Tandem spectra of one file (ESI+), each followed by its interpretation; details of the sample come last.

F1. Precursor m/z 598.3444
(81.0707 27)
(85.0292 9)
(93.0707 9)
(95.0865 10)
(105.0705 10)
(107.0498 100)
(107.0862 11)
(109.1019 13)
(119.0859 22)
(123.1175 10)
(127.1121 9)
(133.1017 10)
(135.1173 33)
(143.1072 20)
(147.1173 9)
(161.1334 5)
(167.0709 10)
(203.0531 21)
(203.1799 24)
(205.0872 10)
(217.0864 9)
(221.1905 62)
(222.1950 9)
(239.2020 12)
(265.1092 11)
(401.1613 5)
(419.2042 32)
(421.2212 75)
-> Ion C27H52NO13+, likely [M+NH4]+ of C27H48O13; structure open. Estimated probability 0.99. tR 10.6 min.

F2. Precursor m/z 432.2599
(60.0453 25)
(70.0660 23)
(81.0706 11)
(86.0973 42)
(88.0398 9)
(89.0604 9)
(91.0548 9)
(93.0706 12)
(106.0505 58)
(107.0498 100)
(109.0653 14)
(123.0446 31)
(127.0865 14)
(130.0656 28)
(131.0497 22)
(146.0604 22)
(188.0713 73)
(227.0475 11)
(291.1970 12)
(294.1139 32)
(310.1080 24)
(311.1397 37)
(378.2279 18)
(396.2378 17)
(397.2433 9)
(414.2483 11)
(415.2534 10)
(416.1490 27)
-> Fragment formulas: 188.0713 C11H10NO2+, 130.0656 C9H8N+, 123.0446 C7H7O2+, 107.0498 C7H7O+, 106.0505 C3H8NO3+, 86.0973 C5H12N+. Ion C21H38NO8+, likely [M+H]+ of C21H37NO8; structure open. Estimated probability 0.95. tR 10.6 min.

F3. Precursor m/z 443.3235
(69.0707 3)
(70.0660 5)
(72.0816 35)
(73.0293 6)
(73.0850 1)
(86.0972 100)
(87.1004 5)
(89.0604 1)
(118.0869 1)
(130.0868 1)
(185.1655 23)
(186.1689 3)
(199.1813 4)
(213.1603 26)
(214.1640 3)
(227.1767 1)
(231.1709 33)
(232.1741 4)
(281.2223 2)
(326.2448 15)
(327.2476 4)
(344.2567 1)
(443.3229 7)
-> Peaks explained: 231.1709 C11H23N2O3+, 213.1603 C11H21N2O2+, 86.0972 C5H12N+, 72.0816 C4H10N+. Ion C22H43N4O5+, likely [M+H]+ of C22H42N4O5; structure open. Estimated probability 0.97. tR 10.5 min.
Candidates for C22H42N4O5 [M+H]+, with the chance of each: CC(C)CC(NC(=O)C(NC(=O)C(CC(C)C)NC(=O)C(N)C(C)C)C(C)C)C(=O)O 0.11; none of these 0.89

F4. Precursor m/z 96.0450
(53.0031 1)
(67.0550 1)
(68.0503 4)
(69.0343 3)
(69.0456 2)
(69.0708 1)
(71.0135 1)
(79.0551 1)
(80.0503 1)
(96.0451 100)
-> Composition C5H6NO+; not identified further. May be an in-source fragment. Estimated probability 0.92. tR 10.7 min.

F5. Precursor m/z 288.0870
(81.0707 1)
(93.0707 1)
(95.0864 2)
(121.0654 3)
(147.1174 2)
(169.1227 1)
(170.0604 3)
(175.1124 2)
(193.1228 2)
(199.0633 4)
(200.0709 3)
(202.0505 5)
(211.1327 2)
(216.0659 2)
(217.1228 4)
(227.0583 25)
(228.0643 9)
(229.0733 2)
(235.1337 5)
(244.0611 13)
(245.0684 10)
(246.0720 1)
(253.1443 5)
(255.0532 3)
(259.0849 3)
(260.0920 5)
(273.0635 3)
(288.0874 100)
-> Fragments: 244.0611 C13H10NO4+, 202.0505 C11H8NO3+, 200.0709 C12H10NO2+. Ion C15H14NO5+, likely [M+H]+ of C15H13NO5; structure open. Estimated probability 0.98. tR 10.7 min.

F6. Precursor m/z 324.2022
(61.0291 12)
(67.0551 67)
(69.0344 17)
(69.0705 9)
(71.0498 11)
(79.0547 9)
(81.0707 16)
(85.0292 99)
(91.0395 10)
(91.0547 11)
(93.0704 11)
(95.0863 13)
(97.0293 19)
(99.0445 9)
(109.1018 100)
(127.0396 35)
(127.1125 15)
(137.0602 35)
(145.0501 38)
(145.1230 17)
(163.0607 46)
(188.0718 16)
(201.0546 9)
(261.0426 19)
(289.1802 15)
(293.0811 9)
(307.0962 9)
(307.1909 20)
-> Fragments: 163.0607 C6H11O5+, 109.1018 C8H13+, 85.0292 C4H5O2+, 67.0551 C5H7+. Ion C14H30NO7+, likely [M+NH4]+ of C14H26O7; structure open. Estimated probability 0.95. tR 10.8 min.

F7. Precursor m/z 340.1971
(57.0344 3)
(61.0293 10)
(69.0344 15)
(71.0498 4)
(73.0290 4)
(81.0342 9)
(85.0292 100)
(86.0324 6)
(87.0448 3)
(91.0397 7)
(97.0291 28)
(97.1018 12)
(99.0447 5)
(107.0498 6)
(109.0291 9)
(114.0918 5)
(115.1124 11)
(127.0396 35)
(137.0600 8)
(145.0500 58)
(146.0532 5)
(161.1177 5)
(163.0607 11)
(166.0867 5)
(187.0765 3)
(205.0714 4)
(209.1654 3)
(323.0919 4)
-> Fragment formulas: 145.0500 C6H9O4+, 127.0396 C6H7O3+, 85.0292 C4H5O2+. Ion C14H30NO8+, likely [M+NH4]+ of C14H26O8; structure open. Likely class: Fatty Acyls. Estimated probability 0.98. tR 10.7 min.
Candidates for C14H26O8 [M+NH4]+, with the chance of each: CCCCCCC(OC1OC(CO)C(O)C(O)C1O)C(=O)O (in silico) 0.13; none of these 0.87

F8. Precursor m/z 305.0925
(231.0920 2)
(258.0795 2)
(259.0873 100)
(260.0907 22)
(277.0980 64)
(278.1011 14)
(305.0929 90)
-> Main product ions: 277.0980 C17H13N2O2+, 259.0873 C17H11N2O+. Ion C18H13N2O3+, likely [M+H]+ of C18H12N2O3; structure open. Estimated probability 0.98. tR 10.8 min.
Candidates for C18H12N2O3 [M+H]+, with the chance of each: O=C(O)c1cc2c([nH]c3ccccc32)c(-c2ccc(O)cc2)n1 0.47; O=C(O)c1cc2c([nH]c3ccccc32)c(-c2cccc(O)c2)n1 0.13; 6-phenoxy-9H-pyrido[3,4-b]indole-3-carboxylic acid, O=C(O)c1cc2c(cn1)[nH]c1ccc(Oc3ccccc3)cc12 0.05; none of these 0.35

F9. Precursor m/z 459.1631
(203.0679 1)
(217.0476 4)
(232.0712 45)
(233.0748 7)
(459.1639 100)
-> Ion C22H28NaO9+, likely [M+Na]+ of C22H28O9; structure open. Estimated probability 0.97. tR 10.7 min.
Candidates for C22H28O9 [M+Na]+, with the chance of each: COc1cc(C(O)C(CO)Oc2c(OC)cc(C=CCO)cc2OC)cc(OC)c1O 0.49; none of these 0.51

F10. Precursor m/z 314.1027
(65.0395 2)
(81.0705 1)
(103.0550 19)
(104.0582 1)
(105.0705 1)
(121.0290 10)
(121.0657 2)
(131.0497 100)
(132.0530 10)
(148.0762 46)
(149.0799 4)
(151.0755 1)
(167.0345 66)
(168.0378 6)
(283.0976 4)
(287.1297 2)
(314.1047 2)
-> Ion formula probably C17H16NO5+. Estimated probability 0.75. tR 10.9 min.

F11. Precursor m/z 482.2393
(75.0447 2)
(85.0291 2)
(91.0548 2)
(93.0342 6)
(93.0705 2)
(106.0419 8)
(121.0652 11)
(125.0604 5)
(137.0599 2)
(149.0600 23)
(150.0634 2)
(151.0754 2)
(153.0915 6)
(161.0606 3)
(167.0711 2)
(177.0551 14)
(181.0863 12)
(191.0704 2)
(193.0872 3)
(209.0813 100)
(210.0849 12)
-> Assigned ions: 209.0813 C11H13O4+, 177.0551 C10H9O3+, 149.0600 C9H9O2+. Ion C24H36NO9+, likely [M+NH4]+ of C24H32O9; structure open. Estimated probability 0.97. tR 10.7 min.

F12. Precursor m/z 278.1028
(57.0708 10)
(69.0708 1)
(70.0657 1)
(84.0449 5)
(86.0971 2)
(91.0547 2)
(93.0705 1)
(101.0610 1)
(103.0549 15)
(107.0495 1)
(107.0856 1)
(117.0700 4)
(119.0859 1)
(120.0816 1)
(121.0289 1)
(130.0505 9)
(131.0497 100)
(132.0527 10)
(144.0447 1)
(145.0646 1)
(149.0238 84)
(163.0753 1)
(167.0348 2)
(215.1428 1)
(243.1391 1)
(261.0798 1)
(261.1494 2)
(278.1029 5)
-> Assigned ions: 149.0238 C8H5O3+, 131.0497 C9H7O+. Composition C14H16NO5+; not identified further. Estimated probability 0.99. tR 10.6 min.

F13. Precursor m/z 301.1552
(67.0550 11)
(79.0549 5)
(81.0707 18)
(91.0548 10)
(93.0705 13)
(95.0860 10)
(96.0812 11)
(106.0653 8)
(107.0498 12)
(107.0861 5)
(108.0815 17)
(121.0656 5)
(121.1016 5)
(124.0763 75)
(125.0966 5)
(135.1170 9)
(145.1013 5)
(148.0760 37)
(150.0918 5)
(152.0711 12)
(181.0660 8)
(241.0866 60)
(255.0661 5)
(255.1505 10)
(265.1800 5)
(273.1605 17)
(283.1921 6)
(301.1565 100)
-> Assigned ions: 241.0866 C15H13O3+, 124.0763 C7H10NO+. Composition C17H21N2O3+; not identified further. Estimated probability 0.94. tR 10.6 min.

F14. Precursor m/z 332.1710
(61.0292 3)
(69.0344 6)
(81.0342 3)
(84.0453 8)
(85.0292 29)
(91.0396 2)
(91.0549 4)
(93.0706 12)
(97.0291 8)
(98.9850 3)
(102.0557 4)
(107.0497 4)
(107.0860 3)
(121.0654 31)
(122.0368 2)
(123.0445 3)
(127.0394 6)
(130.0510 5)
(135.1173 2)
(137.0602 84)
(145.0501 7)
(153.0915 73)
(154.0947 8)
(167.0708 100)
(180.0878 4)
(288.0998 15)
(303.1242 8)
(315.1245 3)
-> Main product ions: 167.0708 C9H11O3+, 153.0915 C9H13O2+, 137.0602 C8H9O2+. Composition C15H26NO7+; not identified further. Estimated probability 1.00. tR 10.4 min.

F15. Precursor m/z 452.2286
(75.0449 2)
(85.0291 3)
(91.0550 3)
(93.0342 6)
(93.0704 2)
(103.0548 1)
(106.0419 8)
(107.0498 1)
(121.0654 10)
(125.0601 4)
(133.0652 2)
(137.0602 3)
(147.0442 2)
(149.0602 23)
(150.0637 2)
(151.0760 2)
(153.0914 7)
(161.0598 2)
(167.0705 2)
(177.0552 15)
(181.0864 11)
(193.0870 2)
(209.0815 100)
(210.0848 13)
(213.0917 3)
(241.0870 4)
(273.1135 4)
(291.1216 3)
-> Main product ions: 209.0815 C11H13O4+, 181.0864 C10H13O3+, 177.0552 C10H9O3+, 153.0914 C9H13O2+, 149.0602 C9H9O2+, 121.0654 C8H9O+. Ion C23H34NO8+, likely [M+NH4]+ of C23H30O8; structure open. Estimated probability 0.99. tR 10.8 min.
Candidates for C23H30O8 [M+NH4]+, with the chance of each: Myristicanol A, COc1cc(C(O)C(C)Oc2c(OC)cc(C=CCO)cc2OC)cc(OC)c1OC 0.15; COc1cc(C(OC)C(C)Oc2c(OC)cc(C=CCO)cc2OC)cc(OC)c1O (in silico) 0.08; none of these 0.77

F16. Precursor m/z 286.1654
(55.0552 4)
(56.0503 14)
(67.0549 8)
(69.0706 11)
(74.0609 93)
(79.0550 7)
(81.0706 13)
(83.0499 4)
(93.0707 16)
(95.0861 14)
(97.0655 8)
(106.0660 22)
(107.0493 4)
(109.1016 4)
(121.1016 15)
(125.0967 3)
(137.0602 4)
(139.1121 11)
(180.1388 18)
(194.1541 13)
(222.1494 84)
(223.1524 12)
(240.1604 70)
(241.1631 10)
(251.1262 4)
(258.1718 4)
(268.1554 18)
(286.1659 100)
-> Main product ions: 240.1604 C13H22NO3+, 222.1494 C13H20NO2+, 106.0660 C7H8N+, 74.0609 C3H8NO+. Composition C14H24NO5+; not identified further. Estimated probability 0.99. tR 10.5 min.

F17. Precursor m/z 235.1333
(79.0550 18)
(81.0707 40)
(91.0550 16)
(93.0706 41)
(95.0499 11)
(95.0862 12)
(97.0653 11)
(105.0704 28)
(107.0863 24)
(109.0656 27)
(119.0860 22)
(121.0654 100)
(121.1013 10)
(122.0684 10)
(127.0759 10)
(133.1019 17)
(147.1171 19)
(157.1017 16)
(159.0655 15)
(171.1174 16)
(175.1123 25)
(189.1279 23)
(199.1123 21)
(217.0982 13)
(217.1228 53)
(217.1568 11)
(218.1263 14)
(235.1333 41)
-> Assigned ions: 217.1228 C14H17O2+, 121.0654 C8H9O+. Composition C14H19O3+; not identified further. Estimated probability 1.00. tR 10.7 min.

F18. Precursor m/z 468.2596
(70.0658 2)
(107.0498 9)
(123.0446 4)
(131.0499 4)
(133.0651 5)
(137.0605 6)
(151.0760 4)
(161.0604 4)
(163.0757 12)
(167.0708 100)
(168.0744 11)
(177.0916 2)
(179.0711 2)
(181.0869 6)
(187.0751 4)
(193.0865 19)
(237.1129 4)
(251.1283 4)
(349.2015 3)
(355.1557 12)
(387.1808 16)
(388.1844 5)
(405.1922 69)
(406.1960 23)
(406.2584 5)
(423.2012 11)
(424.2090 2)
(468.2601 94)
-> Peaks explained: 405.1922 C22H29O7+, 355.1557 C21H23O5+, 193.0865 C11H13O3+, 167.0708 C9H11O3+, 163.0757 C10H11O2+, 107.0498 C7H7O+. Ion C24H38NO8+, likely [M+NH4]+ of C24H34O8; structure open. Estimated probability 0.94. tR 10.6 min.
Candidates for C24H34O8 [M+NH4]+, with the chance of each: COCC(Cc1cc(OC)c(O)c(OC)c1)C(COC)Cc1cc(OC)c(O)c(OC)c1 (in silico) 0.15; none of these 0.85

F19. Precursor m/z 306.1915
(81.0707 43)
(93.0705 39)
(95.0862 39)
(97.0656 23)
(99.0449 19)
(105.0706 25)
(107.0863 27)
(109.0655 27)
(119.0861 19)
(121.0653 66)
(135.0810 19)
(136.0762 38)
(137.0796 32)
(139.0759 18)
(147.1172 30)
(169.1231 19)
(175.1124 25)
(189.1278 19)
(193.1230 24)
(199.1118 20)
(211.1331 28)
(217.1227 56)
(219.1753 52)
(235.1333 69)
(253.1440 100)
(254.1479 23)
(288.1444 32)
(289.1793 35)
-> Main product ions: 253.1440 C14H21O4+, 235.1333 C14H19O3+, 121.0653 C8H9O+. Composition C14H28NO6+; not identified further. Estimated probability 0.99. tR 10.7 min.

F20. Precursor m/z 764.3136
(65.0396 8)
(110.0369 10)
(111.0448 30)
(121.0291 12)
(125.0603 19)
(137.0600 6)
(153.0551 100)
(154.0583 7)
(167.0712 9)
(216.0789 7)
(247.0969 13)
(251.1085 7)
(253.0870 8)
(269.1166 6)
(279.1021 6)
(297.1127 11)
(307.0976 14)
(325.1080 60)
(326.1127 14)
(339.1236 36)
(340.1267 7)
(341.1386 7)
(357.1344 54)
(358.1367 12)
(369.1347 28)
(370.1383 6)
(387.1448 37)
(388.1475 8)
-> Peaks explained: 325.1080 C19H17O5+, 153.0551 C8H9O3+. Ion C37H50NO16+, likely [M+NH4]+ of C37H46O16; structure open. Estimated probability 0.95. tR 10.9 min.

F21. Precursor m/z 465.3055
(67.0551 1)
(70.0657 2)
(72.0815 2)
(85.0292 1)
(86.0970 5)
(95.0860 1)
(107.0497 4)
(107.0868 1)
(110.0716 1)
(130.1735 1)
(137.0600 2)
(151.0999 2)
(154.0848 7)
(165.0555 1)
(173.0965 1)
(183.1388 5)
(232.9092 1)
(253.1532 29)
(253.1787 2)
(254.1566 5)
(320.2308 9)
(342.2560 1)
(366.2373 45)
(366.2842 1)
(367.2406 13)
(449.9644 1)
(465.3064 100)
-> Peaks explained: 366.2373 C17H33N3NaO4+, 253.1532 C11H22N2NaO3+. Ion C22H42N4NaO5+, likely [M+Na]+ of C22H42N4O5; structure open. Estimated probability 0.99. tR 10.5 min.

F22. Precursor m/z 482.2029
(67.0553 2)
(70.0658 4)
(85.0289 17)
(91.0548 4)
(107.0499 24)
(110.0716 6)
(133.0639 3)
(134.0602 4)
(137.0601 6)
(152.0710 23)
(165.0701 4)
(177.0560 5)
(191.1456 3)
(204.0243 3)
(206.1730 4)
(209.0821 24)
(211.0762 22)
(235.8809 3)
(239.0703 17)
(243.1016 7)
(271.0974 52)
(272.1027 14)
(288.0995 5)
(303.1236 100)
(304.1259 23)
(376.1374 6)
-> Peaks explained: 303.1236 C17H19O5+, 271.0974 C16H15O4+, 209.0821 C11H13O4+. Composition C23H32NO10+; not identified further. Estimated probability 0.98. tR 10.9 min.

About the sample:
Source: Cyrtopodium glutiniferum
Acquired on: Q Exactive Plus
Preparation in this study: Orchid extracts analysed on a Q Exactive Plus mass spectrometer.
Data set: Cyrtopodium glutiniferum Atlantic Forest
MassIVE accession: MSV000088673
